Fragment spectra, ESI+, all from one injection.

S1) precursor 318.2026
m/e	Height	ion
70.0654	15	C4H8N+
72.0810	43	C4H10N+
86.0965	100	C5H12N+
143.1181	17	C7H15N2O+
159.1128	43	C7H15N2O2+
173.1287	26	C8H17N2O2+
187.1080	15	C8H15N2O3+
201.1238	18	C9H17N2O3+
205.1186	21	C8H17N2O4+
219.1340	13	C9H19N2O4+
Annotation: Ion C14H28N3O5+, likely [M+H]+ of C14H27N3O5; structure open. Likely class: Carboxylic acids and derivatives. Confidence 0.98. It comes off at 2.2 min.

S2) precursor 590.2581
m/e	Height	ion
70.0654	44	C4H8N+
72.0810	13	C4H10N+
84.0809	14	C5H10N+
86.0602	9	C4H8NO+
86.0965	26	C5H12N+
110.0714	100	C5H8N3+
120.0809	7	C8H10N+
129.1025	23	C6H13N2O+
199.0718	8	C8H11N2O4+
303.1449	10
Annotation: The ion is C26H36N7O9+. Likely class: Polypeptides. Confidence 0.97. It comes off at 2.3 min.

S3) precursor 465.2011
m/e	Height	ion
70.0654	34	C4H8N+
72.0810	19	C4H10N+
84.0444	8	C4H6NO+
84.0809	22	C5H10N+
86.0601	7	C4H8NO+
86.0965	100	C5H12N+
110.0714	16	C5H8N3+
120.0810	12	C8H10N+
129.1024	26	C6H13N2O+
136.0761	10	C8H10NO+
Annotation: Ion C18H33N4O8S+, likely [M+H]+ of C18H32N4O8S; structure open. Likely class: Polypeptides. Confidence 0.92. It comes off at 2.3 min.

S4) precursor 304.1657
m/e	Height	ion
72.0810	100	C4H10N+ valine immonium
132.0810	12	C9H10N+ from *Cc1c[nH]c2ccccc12
144.0810	15	C10H10N+
146.0602	9	C9H8NO+
159.0916	37	C10H11N2+ tryptophan immonium
188.0708	85	C11H10NO2+ from *C(Cc1c[nH]c2ccccc12)C(=O)O
189.0742	10
205.0973	54	C11H13N2O2+ from *NC(Cc1c[nH]c2ccccc12)C(=O)O
287.1388	18	C16H19N2O3+
304.1654	10	C16H22N3O3+ precursor
Annotation: Putatively Val-trp (C16H21N3O3, [M+H]+): CC(C)C(N)C(=O)NC(Cc1c[nH]c2ccccc12)C(=O)O Stereochemistry is not determined. Compound class: Organic acids and derivatives / Carboxylic acids and derivatives. It comes off at 2.3 min.

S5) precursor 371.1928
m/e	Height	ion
70.0654	33	C4H8N+
72.0810	24	C4H10N+
84.0445	74	C4H6NO+
84.0809	22	C5H10N+
86.0965	100	C5H12N+
129.0661	63	C5H9N2O2+
129.1024	62	C6H13N2O+
132.1022	30	C6H14NO2+
212.1032	19	C9H14N3O3+
240.0978	36	C10H14N3O4+
Annotation: Ion C16H27N4O6+, likely [M+H]+ of C16H26N4O6; structure open. Confidence 0.92. It comes off at 2.3 min.

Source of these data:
Organism: Prevotella stercorea
Instrument: Q Exactive
Preparation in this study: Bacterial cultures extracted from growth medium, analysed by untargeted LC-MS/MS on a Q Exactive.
Sample: strain: G000235885 | Leyella stercorea DSM 18206; treatment: bile acids added; time: 72 h; material: bacterial culture
Data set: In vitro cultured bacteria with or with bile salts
